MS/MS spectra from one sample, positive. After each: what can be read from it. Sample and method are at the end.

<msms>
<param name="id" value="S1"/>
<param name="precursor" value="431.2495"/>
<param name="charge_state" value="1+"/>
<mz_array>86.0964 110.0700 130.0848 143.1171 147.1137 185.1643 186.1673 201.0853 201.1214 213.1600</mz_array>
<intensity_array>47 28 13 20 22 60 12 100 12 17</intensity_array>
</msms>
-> Ion C19H35N4O7+, likely [M+H]+ of C19H34N4O7; structure open. Retention 1.4 min.
Peaks: 201.1214 C9H17N2O3+ | 201.0853 C8H13N2O4+ | 185.1643 C10H21N2O+ | 143.1171 C7H15N2O+ | 130.0848 C6H12NO2+ | 110.0700 C5H8N3+ | 86.0964 C5H12N+
Chance of each structure for C19H34N4O7 [M+H]+: CC(C)CC(N)C(=O)NC(C(=O)NC(CCC(=O)O)C(=O)NC(C)C(=O)O)C(C)C (in silico), p=0.11 | CCC(C)C(N)C(=O)NC(C(=O)NC(CCC(=O)O)C(=O)NC(C)C(=O)O)C(C)C (in silico), p=0.06 | something else, p=0.83

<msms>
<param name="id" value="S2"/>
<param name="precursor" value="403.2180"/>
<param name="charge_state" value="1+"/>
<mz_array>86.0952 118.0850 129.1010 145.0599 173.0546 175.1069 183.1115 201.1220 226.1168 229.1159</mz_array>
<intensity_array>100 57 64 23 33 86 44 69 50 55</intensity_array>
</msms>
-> Ion C17H31N4O7+, likely [M+H]+ of C17H30N4O7; structure open. Likely class: Polypeptides. Retention 2.1 min.
Peaks: 229.1159 C10H17N2O4+ | 226.1168 C10H16N3O3+ | 201.1220 C9H17N2O3+ | 183.1115 C9H15N2O2+ | 175.1069 C7H15N2O3+ | 173.0546 C6H9N2O4+ | 145.0599 C5H9N2O3+ | 129.1010 C6H13N2O+ | 118.0850 C5H12NO2+ | 86.0952 C5H12N+
Chance of each structure for C17H30N4O7 [M+H]+: CC(C)CC(N)C(=O)NC(CC(=O)O)C(=O)NCC(=O)NC(C(=O)O)C(C)C (in silico), p=0.09 | CCC(C)C(N)C(=O)NC(CC(=O)O)C(=O)NCC(=O)NC(C(=O)O)C(C)C (in silico), p=0.08 | something else, p=0.83

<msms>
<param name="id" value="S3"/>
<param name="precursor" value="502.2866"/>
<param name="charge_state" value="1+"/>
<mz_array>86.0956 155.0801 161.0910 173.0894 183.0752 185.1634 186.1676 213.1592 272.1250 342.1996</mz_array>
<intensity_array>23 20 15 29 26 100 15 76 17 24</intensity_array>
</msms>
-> Ion C22H40N5O8+, likely [M+H]+ of C22H39N5O8; structure open. Likely class: Polypeptides. Retention 1.5 min.
Peaks: 342.1996 C16H28N3O5+ | 272.1250 C16H18NO3+ | 213.1592 C11H21N2O2+ | 185.1634 C10H21N2O+ | 183.0752 C8H11N2O3+ | 161.0910 C6H13N2O3+ | 155.0801 C7H11N2O2+ | 86.0956 C5H12N+

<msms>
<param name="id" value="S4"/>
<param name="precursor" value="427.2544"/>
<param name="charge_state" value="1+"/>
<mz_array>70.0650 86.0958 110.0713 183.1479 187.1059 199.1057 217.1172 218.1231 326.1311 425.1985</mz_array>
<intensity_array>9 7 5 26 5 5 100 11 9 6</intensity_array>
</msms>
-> Ion C20H35N4O6+, likely [M+H]+ of C20H34N4O6; structure open. Likely class: Polypeptides. Retention 2.1 min.
Peaks: 326.1311 C14H20N3O6+ | 217.1172 C9H17N2O4+ | 199.1057 C9H15N2O3+ | 187.1059 C8H15N2O3+ | 183.1479 C10H19N2O+ | 86.0958 C5H12N+ | 70.0650 C4H8N+
Chance of each structure for C20H34N4O6 [M+H]+: CCC(C)C(NC(=O)C1CCCN1)C(=O)N1CCCC1C(=O)NC(C(=O)O)C(C)O (in silico), p=0.13 | CC(C)CC(NC(=O)C1CCCN1)C(=O)N1CCCC1C(=O)NC(C(=O)O)C(C)O (in silico), p=0.06 | something else, p=0.81

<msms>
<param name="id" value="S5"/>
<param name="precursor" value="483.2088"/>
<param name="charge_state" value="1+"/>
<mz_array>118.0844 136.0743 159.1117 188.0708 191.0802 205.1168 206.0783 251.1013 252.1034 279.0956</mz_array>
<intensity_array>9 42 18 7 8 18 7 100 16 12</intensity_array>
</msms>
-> Ion C21H31N4O9+, likely [M+H]+ of C21H30N4O9; structure open. Likely class: Polypeptides. Retention 2.4 min.
Peaks: 279.0956 C13H15N2O5+ | 251.1013 C12H15N2O4+ | 206.0783 C11H12NO3+ | 205.1168 C8H17N2O4+ | 191.0802 C10H11N2O2+ | 159.1117 C7H15N2O2+ | 136.0743 C8H10NO+ | 118.0844 C5H12NO2+
Chance of each structure for C21H30N4O9 [M+H]+: CC(C)C(NC(=O)C(CO)NC(=O)C(Cc1ccc(O)cc1)NC(=O)C(N)CC(=O)O)C(=O)O (in silico), p=0.22 | something else, p=0.78

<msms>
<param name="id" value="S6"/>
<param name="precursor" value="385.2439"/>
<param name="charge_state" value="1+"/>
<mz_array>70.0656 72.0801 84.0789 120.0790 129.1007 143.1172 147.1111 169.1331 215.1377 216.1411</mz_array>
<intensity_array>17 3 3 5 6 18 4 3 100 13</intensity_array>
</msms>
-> Ion C18H33N4O5+, likely [M+H]+ of C18H32N4O5; structure open. Likely class: Polypeptides. Retention 2.3 min.
Peaks: 215.1377 C10H19N2O3+ | 143.1172 C7H15N2O+ | 129.1007 C6H13N2O+ | 70.0656 C4H8N+
Chance of each structure for C18H32N4O5 [M+H]+: CC(C)CC(NC(=O)CN)C(=O)N1CCCC1C(=O)NC(C(=O)O)C(C)C (in silico), p=0.09 | CCC(C)C(NC(=O)CN)C(=O)N1CCCC1C(=O)NC(C(=O)O)C(C)C (in silico), p=0.08 | something else, p=0.83

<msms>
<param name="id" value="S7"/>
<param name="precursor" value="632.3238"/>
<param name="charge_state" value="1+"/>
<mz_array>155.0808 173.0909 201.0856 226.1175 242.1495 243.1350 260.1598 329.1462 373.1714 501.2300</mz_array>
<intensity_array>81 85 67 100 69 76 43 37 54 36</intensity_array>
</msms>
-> Ion C26H46N7O11+, likely [M+H]+ of C26H45N7O11; structure open. Likely class: Carboxylic acids and derivatives. Retention 2.2 min.
Peaks: 373.1714 C17H27NO8+• | 243.1350 C16H19O2+ | 173.0909 C7H13N2O3+ | 155.0808 C7H11N2O2+

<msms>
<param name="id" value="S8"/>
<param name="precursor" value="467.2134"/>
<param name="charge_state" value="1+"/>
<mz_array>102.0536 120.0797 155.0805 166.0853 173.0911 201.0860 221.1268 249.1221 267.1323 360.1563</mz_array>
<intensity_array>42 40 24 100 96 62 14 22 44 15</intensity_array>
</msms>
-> Ion C21H31N4O8+, likely [M+H]+ of C21H30N4O8; structure open. Likely class: Polypeptides. Retention 2.1 min.
Peaks: 267.1323 C13H19N2O4+ | 249.1221 C13H17N2O3+ | 221.1268 C12H17N2O2+ | 201.0860 C8H13N2O4+ | 173.0911 C7H13N2O3+ | 166.0853 C9H12NO2+ | 155.0805 C7H11N2O2+ | 102.0536 C4H8NO2+
Chance of each structure for C21H30N4O8 [M+H]+: CC(N)C(=O)NC(CCC(=O)O)C(=O)NC(C(=O)NC(Cc1ccccc1)C(=O)O)C(C)O, p=0.22 | something else, p=0.78

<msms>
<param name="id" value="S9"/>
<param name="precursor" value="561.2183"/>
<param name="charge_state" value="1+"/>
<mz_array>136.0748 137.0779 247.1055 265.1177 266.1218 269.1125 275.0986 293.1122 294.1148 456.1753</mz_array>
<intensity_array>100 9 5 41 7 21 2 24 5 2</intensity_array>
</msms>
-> Ion formula C26H33N4O10+; adduct and structure open. Likely class: Polypeptides. Retention 1.1 min.
Peaks: 293.1122 C14H17N2O5+ | 265.1177 C16H15N3O+• | 247.1055 C13H15N2O3+ | 136.0748 C8H10NO+

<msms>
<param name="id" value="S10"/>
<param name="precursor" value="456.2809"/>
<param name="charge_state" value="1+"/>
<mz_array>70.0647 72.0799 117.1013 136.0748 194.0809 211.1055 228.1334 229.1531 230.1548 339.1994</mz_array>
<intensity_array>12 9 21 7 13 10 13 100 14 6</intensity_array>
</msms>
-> Ion C21H38N5O6+, likely [M+H]+ of C21H37N5O6; structure open. Retention 2.4 min.
Peaks: 339.1994 C16H27N4O4+ | 229.1531 C11H21N2O3+ | 211.1055 C10H15N2O3+ | 194.0809 C13H10N2+• | 136.0748 C8H10NO+ | 117.1013 C5H13N2O+ | 72.0799 C4H10N+ | 70.0647 C4H8N+
Chance of each structure for C21H37N5O6 [M+H]+: CC(C)CC(NC(=O)C1CCCN1C(=O)C(CCC(N)=O)NC(=O)C(N)C(C)C)C(=O)O (in silico), p=0.05 | CCC(C)C(NC(=O)C1CCCN1C(=O)C(CCC(N)=O)NC(=O)C(N)C(C)C)C(=O)O (in silico), p=0.05 | something else, p=0.90

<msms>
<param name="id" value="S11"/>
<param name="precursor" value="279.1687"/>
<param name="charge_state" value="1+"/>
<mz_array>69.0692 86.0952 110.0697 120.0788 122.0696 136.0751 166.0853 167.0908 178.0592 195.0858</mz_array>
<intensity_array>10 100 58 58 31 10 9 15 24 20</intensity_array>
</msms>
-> Ion C15H23N2O3+, likely [M+H]+ of C15H22N2O3; structure open. Likely class: Carboxylic acids and derivatives. Retention 2.8 min.
Peaks: 195.0858 C10H13NO3+• | 166.0853 C9H12NO2+ | 136.0751 C8H10NO+ | 86.0952 C5H12N+ | 69.0692 C5H9+
Chance of each structure for C15H22N2O3 [M+H]+: H-Leu-Phe-OH, CC(C)CC(N)C(=O)NC(Cc1ccccc1)C(=O)O, p=0.15 | H-Ile-Phe, CCC(C)C(N)C(=O)NC(Cc1ccccc1)C(=O)O, p=0.06 | something else, p=0.79

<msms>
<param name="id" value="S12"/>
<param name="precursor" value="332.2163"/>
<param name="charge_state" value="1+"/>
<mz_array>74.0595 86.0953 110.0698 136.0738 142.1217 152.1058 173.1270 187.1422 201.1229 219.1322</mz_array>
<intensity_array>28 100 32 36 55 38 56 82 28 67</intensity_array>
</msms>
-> Ion C15H30N3O5+, likely [M+H]+ of C15H29N3O5; structure open. Retention 2.6 min.
Peaks: 219.1322 C9H19N2O4+ | 201.1229 C9H17N2O3+ | 187.1422 C9H19N2O2+ | 173.1270 C8H17N2O2+ | 152.1058 C9H14NO+ | 142.1217 C8H16NO+ | 136.0738 C8H10NO+ | 110.0698 C5H8N3+ | 86.0953 C5H12N+ | 74.0595 C3H8NO+
Chance of each structure for C15H29N3O5 [M+H]+: Leu-Thr-Val, CC(C)CC(N)C(=O)NC(C(=O)NC(C(=O)O)C(C)C)C(C)O, p=0.07 | Ile-Thr-Val, CCC(C)C(N)C(=O)NC(C(=O)NC(C(=O)O)C(C)C)C(C)O, p=0.05 | something else, p=0.88

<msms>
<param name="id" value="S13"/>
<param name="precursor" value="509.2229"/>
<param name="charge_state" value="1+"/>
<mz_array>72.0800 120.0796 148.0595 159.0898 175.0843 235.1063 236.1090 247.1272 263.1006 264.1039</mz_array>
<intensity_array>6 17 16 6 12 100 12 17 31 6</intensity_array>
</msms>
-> Ion formula C23H33N4O9+; adduct and structure open. Likely class: Polypeptides. Retention 2.6 min.
Peaks: 263.1006 C13H15N2O4+ | 247.1272 C10H19N2O5+ | 235.1063 C12H15N2O3+ | 175.0843 C10H11N2O+ | 159.0898 C10H11N2+ | 148.0595 C5H10NO4+ | 72.0800 C4H10N+

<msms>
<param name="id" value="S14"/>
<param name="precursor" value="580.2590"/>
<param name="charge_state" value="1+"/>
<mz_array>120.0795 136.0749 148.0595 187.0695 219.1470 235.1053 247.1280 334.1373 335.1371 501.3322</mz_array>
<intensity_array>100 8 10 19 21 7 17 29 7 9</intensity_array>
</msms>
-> Ion C26H38N5O10+, likely [M+H]+ of C26H37N5O10; structure open. Likely class: Polypeptides. Retention 2.7 min.
Peaks: 335.1371 C8H23N4O10+ | 334.1373 C16H20N3O5+ | 247.1280 C10H19N2O5+ | 235.1053 C12H15N2O3+ | 219.1470 C13H19N2O+ | 187.0695 C7H11N2O4+ | 136.0749 C8H10NO+
Chance of each structure for C26H37N5O10 [M+H]+: CC(N)C(=O)NC(CC(=O)O)C(=O)NC(Cc1ccccc1)C(=O)NC(C(=O)NC(CCC(=O)O)C(=O)O)C(C)C (in silico), p=0.16 | something else, p=0.84

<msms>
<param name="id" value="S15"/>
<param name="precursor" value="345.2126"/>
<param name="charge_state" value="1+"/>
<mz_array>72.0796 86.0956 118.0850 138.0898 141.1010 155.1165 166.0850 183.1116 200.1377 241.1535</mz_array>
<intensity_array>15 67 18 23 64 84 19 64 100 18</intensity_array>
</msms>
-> Ion C15H29N4O5+, likely [M+H]+ of C15H28N4O5; structure open. Retention 2.2 min.
Peaks: 241.1535 C12H21N2O3+ | 200.1377 C9H18N3O2+ | 183.1116 C9H15N2O2+ | 166.0850 C9H12NO2+ | 155.1165 C8H15N2O+ | 141.1010 C7H13N2O+ | 138.0898 C8H12NO+ | 118.0850 C5H12NO2+ | 86.0956 C5H12N+ | 72.0796 C4H10N+
Chance of each structure for C15H28N4O5 [M+H]+: Asn-Leu-Val, CC(C)CC(NC(=O)C(N)CC(N)=O)C(=O)NC(C(=O)O)C(C)C, p=0.15 | Asn-Ile-Val, CCC(C)C(NC(=O)C(N)CC(N)=O)C(=O)NC(C(=O)O)C(C)C, p=0.11 | something else, p=0.74

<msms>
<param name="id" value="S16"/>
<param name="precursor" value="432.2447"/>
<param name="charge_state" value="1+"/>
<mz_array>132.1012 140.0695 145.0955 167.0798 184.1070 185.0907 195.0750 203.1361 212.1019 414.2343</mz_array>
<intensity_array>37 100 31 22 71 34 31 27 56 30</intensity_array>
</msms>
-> Ion C18H34N5O7+, likely [M+H]+ of C18H33N5O7; structure open. Retention 1.2 min.
Peaks: 212.1019 C9H14N3O3+ | 203.1361 C9H19N2O3+ | 195.0750 C9H11N2O3+ | 185.0907 C8H13N2O3+ | 184.1070 C8H14N3O2+ | 167.0798 C8H11N2O2+ | 145.0955 C6H13N2O2+ | 140.0695 C7H10NO2+ | 132.1012 C6H14NO2+
Chance of each structure for C18H33N5O7 [M+H]+: CC(C)CC(NC(=O)C(C)NC(=O)C(NC(=O)C(N)CCC(N)=O)C(C)O)C(=O)O (in silico), p=0.09 | CCC(C)C(NC(=O)C(C)NC(=O)C(NC(=O)C(N)CCC(N)=O)C(C)O)C(=O)O (in silico), p=0.05 | something else, p=0.86

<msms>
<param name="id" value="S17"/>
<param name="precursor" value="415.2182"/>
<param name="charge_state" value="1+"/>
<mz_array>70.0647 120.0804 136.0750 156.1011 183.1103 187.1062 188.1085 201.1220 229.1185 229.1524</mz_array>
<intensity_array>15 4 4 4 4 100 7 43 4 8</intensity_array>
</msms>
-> Ion C18H31N4O7+, likely [M+H]+ of C18H30N4O7; structure open. Likely class: Polypeptides. Retention 1.7 min.
Peaks: 229.1524 C11H21N2O3+ | 229.1185 C15H17O2+ | 201.1220 C9H17N2O3+ | 187.1062 C8H15N2O3+ | 183.1103 C9H15N2O2+ | 136.0750 C8H10NO+ | 70.0647 C4H8N+
Chance of each structure for C18H30N4O7 [M+H]+: CCC(C)C(NC(=O)C(N)CC(=O)O)C(=O)N1CCCC1C(=O)NC(C)C(=O)O (in silico), p=0.08 | CC(C)CC(NC(=O)C(N)CC(=O)O)C(=O)N1CCCC1C(=O)NC(C)C(=O)O (in silico), p=0.04 | something else, p=0.88

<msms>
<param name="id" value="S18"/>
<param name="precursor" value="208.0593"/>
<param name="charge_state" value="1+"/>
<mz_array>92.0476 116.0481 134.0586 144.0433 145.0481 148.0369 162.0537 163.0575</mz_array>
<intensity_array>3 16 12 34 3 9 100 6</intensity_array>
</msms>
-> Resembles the [M+H]+ spectrum of 2-oxo-1,2,3,4-tetrahydroquinoline-4-carboxylic acid (O=C1CC(C(=O)O)c2ccccc2N1, m/z 192.0655); the precursor differs by +O. Likely C10H9NO4, observed as [M+H]+. Reads as an extra oxygen (hydroxylated or oxidized form). Treat the relationship as a lead only. Retention 1.5 min.
Peaks: 162.0537 C9H8NO2+ | 148.0369 C8H6NO2+ | 144.0433 C9H6NO+ | 134.0586 C8H8NO+

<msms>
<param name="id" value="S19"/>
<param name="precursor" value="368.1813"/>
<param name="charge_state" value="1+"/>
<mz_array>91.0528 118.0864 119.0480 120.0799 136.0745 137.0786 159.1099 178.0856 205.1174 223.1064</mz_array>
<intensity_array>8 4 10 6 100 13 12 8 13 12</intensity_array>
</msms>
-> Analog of Tyrosyl-Valine (CC(C)C(NC(=O)C(N)Cc1ccc(O)cc1)C(=O)O); mass difference +87.0320, +C3H5NO2. Ion C17H26N3O6+, neutral C17H25N3O6. Treat the relationship as a lead only. Retention 2.0 min.
Peaks: 223.1064 C11H15N2O3+ | 205.1174 C8H17N2O4+ | 178.0856 C10H12NO2+ | 136.0745 C8H10NO+ | 119.0480 C8H7O+ | 91.0528 C7H7+

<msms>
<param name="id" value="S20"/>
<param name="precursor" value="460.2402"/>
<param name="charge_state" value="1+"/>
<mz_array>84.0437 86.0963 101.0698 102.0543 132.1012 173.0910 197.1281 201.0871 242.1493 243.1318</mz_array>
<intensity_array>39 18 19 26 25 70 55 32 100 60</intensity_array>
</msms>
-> Ion C19H34N5O8+, likely [M+H]+ of C19H33N5O8; structure open. Retention 1.2 min.
Peaks: 243.1318 C11H19N2O4+ | 201.0871 C11H11N3O+• | 173.0910 C7H13N2O3+ | 132.1012 C6H14NO2+ | 102.0543 C4H8NO2+ | 101.0698 C4H9N2O+ | 86.0963 C5H12N+ | 84.0437 C4H6NO+

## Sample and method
Species: Mus musculus
Instrument: maXis
Study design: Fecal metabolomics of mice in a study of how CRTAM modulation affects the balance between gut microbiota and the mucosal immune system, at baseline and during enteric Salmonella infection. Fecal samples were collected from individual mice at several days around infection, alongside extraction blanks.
Sample metadata: material: feces; sex: female; time: day 15; extract: 50% methanol; health: unhealthy (Salmonella infected); treatment: Salmonella infection; method: C18 reverse phase, positive ESI, Bruker maXis Impact
Dataset: SEED - Mouse Fecal Samples
Repository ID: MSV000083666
